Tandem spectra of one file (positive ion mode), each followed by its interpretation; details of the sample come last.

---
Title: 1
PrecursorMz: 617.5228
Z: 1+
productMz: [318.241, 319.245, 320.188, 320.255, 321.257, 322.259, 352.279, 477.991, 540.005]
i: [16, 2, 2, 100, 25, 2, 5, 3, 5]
ann: [null, null, null, "C18H35NNaO2+", null, null, null, null, null]
Assignment: Composition C36H70N2NaO4+; not identified further. Confidence 0.96. tR 349 s.

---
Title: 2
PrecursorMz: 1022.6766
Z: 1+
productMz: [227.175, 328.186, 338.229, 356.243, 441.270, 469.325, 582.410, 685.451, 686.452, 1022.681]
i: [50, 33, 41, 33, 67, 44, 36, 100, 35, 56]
ann: ["C12H23N2O2+", null, null, null, null, null, null, null, null, "C52H92N7O13+ precursor"]
Assignment: Level 3: C52H91N7O13 | [M+H]+ | Surfactin B or isomer | CC(C)CCCCCCCCC1CC(=O)NC(CCC(=O)O)C(=O)NC(CC(C)C)C(=O)NC(CC(C)C)C(=O)NC(C(C)C)C(=O)NC(CC(=O)O)C(=O)NC(CC(C)C)C(=O)NC(CC(C)C)C(=O)O1 Chain isomers are possible. tR 459 s.

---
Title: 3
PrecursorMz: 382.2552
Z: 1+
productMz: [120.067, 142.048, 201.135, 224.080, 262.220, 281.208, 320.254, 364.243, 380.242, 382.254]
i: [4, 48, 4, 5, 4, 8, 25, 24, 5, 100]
ann: ["C4H10NO3+", "C4H9NNaO3+", null, null, null, "C15H30NaO3+", null, null, null, "C19H37NNaO5+ precursor"]
Assignment: C19H37NNaO5+; most likely C19H37NO5 as [M+Na]+. No structure assigned. Confidence 0.97. tR 288 s.
Chance of each structure for C19H37NO5 [M+Na]+: CCCCCCCCCCCCC(O)CC(=O)NC(C(=O)O)C(C)O (in silico): 0.19; none of these: 0.81

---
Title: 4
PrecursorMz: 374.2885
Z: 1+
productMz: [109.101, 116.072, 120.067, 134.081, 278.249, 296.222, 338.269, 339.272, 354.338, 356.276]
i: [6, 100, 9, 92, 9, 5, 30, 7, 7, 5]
ann: ["C8H13+", "C5H10NO2+", "C4H10NO3+", "C5H12NO3+", "C18H32NO+ (loss of C2H8O4)", "C17H30NO3+ (loss of C3H10O2)", "C20H36NO3+ (loss of 2 H2O)", null, null, null]
Assignment: C20H40NO5+; most likely C20H39NO5 as [M+H]+. No structure assigned. Confidence 0.78. tR 309 s.

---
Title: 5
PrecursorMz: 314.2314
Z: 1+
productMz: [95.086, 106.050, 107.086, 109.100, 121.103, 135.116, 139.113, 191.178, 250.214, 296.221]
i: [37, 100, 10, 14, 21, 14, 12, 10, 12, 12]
ann: ["C7H11+", "C3H8NO3+", "C8H11+", null, null, "C10H15+", "C9H15O+", null, null, "C17H30NO3+ (loss of H2O)"]
Assignment: Composition C17H32NO4+; not identified further. Likely class: Carboxylic acids and derivatives. Confidence 1.00. tR 267 s.

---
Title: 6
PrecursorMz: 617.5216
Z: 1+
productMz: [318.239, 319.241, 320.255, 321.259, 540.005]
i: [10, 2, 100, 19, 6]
ann: ["C18H33NNaO2+", null, "C18H35NNaO2+", null, null]
Assignment: Composition C36H70N2NaO4+; not identified further. Confidence 0.96. tR 377 s.

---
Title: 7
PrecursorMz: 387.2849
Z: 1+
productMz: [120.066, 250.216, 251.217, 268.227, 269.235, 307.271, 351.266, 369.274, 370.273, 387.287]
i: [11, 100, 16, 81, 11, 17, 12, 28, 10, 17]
ann: ["C4H10NO3+", "C16H28NO+", null, "C16H30NO2+", null, null, "C20H35N2O3+ (loss of 2 H2O)", "C20H37N2O4+ (loss of H2O)", null, "C20H39N2O5+ precursor"]
Assignment: C20H39N2O5+; most likely C20H38N2O5 as [M+H]+. No structure assigned. Confidence 0.94. tR 220 s.

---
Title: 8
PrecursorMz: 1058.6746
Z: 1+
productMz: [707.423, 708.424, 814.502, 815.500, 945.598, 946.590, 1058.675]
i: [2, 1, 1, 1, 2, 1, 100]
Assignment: C53H93N7NaO13+; most likely C53H93N7O13 as [M+Na]+. No structure assigned. Confidence 0.93. tR 469 s.
Chance of each structure for C53H93N7O13 [M+Na]+: Surfactin C, CC(C)CCCCCCCCCC1CC(O)=NC(CCC(=O)O)C(O)=NC(CC(C)C)C(O)=NC(CC(C)C)C(O)=NC(C(C)C)C(O)=NC(CC(=O)O)C(O)=NC(CC(C)C)C(O)=NC(CC(C)C)C(=O)O1: 0.05; CCCCCCCCCCCCC1CC(=O)NC(CCC(=O)O)C(=O)NC(CC(C)C)C(=O)NC(CC(C)C)C(=O)NC(C(C)C)C(=O)NC(CC(=O)O)C(=O)NC(CC(C)C)C(=O)NC(CC(C)C)C(=O)O1: 0.04; CCC(C)CCCCCCCCC1CC(O)=NC(CCC(=O)O)C(O)=NC(CC(C)C)C(O)=NC(CC(C)C)C(O)=NC(C(C)C)C(O)=NC(CC(=O)O)C(O)=NC(CC(C)C)C(O)=NC(CC(C)C)C(=O)O1: 0.04; CCC(C)CCCCCCCCC1CC(=O)NC(CCC(=O)O)C(=O)NC(CC(C)C)C(=O)NC(CC(C)C)C(=O)NC(C(C)C)C(=O)NC(CC(=O)O)C(=O)NC(CC(C)C)C(=O)NC(C(C)CC)C(=O)O1: 0.03; none of these: 0.84

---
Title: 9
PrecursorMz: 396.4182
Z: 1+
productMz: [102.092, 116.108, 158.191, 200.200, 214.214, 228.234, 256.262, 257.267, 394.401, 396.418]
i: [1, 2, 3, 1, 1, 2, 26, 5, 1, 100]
ann: [null, "C6H14NO+", "C10H24N+", null, null, "C14H30NO+", "C16H34NO+", null, null, "C26H54NO+ precursor"]
Assignment: C26H54NO+; most likely C26H53NO as [M+H]+. No structure assigned. Confidence 0.96. tR 561 s.
Chance of each structure for C26H53NO [M+H]+: N-decylhexadecanamide, CCCCCCCCCCCCCCCC(=O)NCCCCCCCCCC: 0.48; CCCCCCCCCCNC(=O)CCCCCCCCCCCCC(C)C (in silico): 0.03; none of these: 0.49

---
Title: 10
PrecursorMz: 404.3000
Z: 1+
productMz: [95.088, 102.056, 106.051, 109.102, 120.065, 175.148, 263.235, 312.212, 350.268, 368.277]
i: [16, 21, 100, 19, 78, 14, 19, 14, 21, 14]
ann: [null, "C4H8NO2+", "C3H8NO3+", "C8H13+", "C4H10NO3+", "C13H19+", null, null, "C21H36NO3+ (loss of 3 H2O)", null]
Assignment: Composition C21H42NO6+; not identified further. Confidence 0.90. tR 278 s.
Chance of each structure for C21H41NO6 [M+H]+: 2-(9,10-dihydroxyoctadecanoylamino)-3-hydroxypropanoic acid, CCCCCCCCC(O)C(O)CCCCCCCC(=O)NC(CO)C(=O)O: 0.15; Mycestericin B, CCCCCCC(O)CCCCCCC=CCC(O)C(O)C(N)(CO)C(=O)O: 0.06; none of these: 0.79

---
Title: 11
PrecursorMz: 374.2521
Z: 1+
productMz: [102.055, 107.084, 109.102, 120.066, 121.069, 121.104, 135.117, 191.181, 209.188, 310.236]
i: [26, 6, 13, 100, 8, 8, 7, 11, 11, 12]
ann: ["C4H8NO2+", null, "C8H13+", "C4H10NO3+", null, null, "C10H15+", "C14H23+", null, "C18H32NO3+ (loss of CH2O2 + H2O)"]
Assignment: C19H36NO6+; most likely C19H35NO6 as [M+H]+. No structure assigned. Confidence 0.94. tR 313 s.
Chance of each structure for C19H35NO6 [M+H]+: CC(O)C(NC(=O)CCCCCCCCCCCCCC(=O)O)C(=O)O (in silico): 0.17; none of these: 0.83

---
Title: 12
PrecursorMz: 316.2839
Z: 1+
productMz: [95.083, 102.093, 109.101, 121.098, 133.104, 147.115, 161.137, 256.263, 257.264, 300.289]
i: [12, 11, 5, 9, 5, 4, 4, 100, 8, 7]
ann: [null, "C5H12NO+", "C8H13+", null, null, null, null, "C16H34NO+ (loss of C2H4O2)", null, null]
Assignment: Composition C18H38NO3+; not identified further. Confidence 0.93. tR 304 s.

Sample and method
Source: Bacillus subtilis
Mass spectrometer: maXis
Sample: run type: standard; strain: EA-CB0015
Project: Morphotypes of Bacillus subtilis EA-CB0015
